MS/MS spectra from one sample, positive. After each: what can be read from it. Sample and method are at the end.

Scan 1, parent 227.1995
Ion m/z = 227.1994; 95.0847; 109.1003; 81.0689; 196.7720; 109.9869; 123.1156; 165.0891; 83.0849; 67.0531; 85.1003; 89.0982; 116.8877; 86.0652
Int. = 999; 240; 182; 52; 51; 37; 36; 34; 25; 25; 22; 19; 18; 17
annotation = C14H27O2+ precursor; C7H11+; C8H13+; C6H9+; -; -; C9H15+; -; C6H11+; C5H7+; C6H13+; -; -; -
Which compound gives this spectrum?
The ion is C14H27O2+. tR 3.2 min.

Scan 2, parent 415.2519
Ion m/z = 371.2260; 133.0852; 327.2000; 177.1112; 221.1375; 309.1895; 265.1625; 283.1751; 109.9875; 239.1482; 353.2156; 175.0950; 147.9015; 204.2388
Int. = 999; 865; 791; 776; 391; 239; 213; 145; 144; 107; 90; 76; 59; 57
annotation = C16H35O9+; C6H13O3+; C14H31O8+; C8H17O4+; C10H21O5+; C14H29O7+; C12H25O6+; C12H27O7+; -; C10H23O6+; C16H33O8+; C8H15O4+; -; -
Identity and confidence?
[M+H]+ of C18H38O10. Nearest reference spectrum Nonaethylene glycol, OCCOCCOCCOCCOCCOCCOCCOCCOCCO; the fit is partial, so an isomer is as likely. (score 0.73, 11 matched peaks). tR 3.8 min.

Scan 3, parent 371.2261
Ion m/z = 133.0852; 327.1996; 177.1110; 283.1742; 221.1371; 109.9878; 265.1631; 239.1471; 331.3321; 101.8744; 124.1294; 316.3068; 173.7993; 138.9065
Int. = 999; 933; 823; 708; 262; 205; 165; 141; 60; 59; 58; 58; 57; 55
annotation = C6H13O3+; C14H31O8+; C8H17O4+; C12H27O7+; C10H21O5+; -; C12H25O6+; C10H23O6+; -; -; -; -; -; -
Annotation?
The ion is C16H35O9+. Class: Organooxygen compounds. tR 3.9 min.

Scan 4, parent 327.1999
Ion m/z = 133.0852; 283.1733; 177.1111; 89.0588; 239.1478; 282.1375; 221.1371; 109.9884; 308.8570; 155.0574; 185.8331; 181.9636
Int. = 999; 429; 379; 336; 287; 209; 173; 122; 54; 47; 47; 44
annotation = C6H13O3+ from *CCOCCOCCO; C12H27O7+; C8H17O4+ from *CCOCCOCCOCCO; C4H9O2+ from *CCOCCO; C10H23O6+ from *OCCOCCOCCOCCOCCO; -; C10H21O5+ from *CCOCCOCCOCCOCCO; -; -; -; -; -
Best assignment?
C14H30O8, seen as [M+H]+; assigned to heptaethylene glycol, OCCOCCOCCOCCOCCOCCOCCO. tR 3.9 min.
Ranked candidates for C14H30O8 [M+H]+: heptaethylene glycol, OCCOCCOCCOCCOCCOCCOCCO (92%); not listed (8%)

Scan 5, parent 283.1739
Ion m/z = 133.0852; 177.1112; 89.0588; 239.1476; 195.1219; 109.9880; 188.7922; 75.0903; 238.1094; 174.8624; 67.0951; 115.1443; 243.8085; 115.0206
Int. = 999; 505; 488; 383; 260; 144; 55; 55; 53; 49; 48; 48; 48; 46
annotation = C6H13O3+; C8H17O4+; C4H9O2+; C10H23O6+; C8H19O5+; -; -; -; -; -; -; -; -; -
Best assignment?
Level 3: C12H26O7 | [M+H]+ | Hexaethylene glycol or isomer | OCCOCCOCCOCCOCCOCCO. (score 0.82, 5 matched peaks) May be an in-source fragment of scan 4. tR 4.0 min.

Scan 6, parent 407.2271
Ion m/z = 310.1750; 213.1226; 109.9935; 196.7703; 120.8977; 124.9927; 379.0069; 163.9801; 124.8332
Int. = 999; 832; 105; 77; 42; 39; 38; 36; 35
annotation = C15H24N3O4+; C10H17N2O3+; -; -; -; -; -; -; -
Which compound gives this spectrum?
Ion C20H31N4O5+, likely [M+H]+ of C20H30N4O5; structure open. tR 9.6 min.
Ranked candidates for C20H30N4O5 [M+H]+: O=C(O)C1CCCN1C(=O)C1CCCN1C(=O)C1CCCN1C(=O)C1CCCN1 (in silico) (18%); O=C(OC(=O)C1CCCN1C(=O)C1CCCN1)C1CCCN1C(=O)C1CCCN1 (5%); not listed (77%)

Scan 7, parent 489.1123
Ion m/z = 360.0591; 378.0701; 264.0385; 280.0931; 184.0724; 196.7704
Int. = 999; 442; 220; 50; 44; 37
annotation = -; -; -; -; C5H15NO4P+ phosphocholine head group; -
Annotation?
Level 2: Citicoline | C14H26N4O11P2 | [M+H]+ | P(=O)([O-])(OCC1OC(n2ccc(=N)nc2O)C(O)C1O)OP(=O)(O)OCC[N+](C)(C)C. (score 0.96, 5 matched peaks). tR 12.8 min.

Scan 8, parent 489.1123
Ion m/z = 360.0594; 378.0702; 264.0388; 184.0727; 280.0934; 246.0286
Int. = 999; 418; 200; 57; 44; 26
annotation = -; -; -; C5H15NO4P+ phosphocholine head group; -; -
What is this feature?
[M+H]+ of Citicoline (C14H26N4O11P2); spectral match. C[N+](C)(C)CCOP(=O)(O)OP(=O)([O-])OCC1OC(n2ccc(=N)nc2O)C(O)C1O. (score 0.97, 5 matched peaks). tR 13.2 min.

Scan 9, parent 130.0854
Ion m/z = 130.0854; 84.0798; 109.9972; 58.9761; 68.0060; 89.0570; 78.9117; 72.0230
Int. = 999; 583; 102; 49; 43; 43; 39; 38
annotation = C6H12NO2+ precursor; C5H10N+; -; -; -; -; -; -
What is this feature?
Ion C6H12NO2+, likely [M+H]+ of C6H11NO2; structure open. tR 23.4 min.

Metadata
Source: Schizosaccharomyces pombe
MS platform: LTQ Orbitrap Classic (Thermo Scientific)
Material: cell extract
Dataset: MetaboLights MTBLS316 - GNPS Specific biomarkers for stochastic division patterns and starvation-induced quiescence under limited glucose levels in fission yeast
Repository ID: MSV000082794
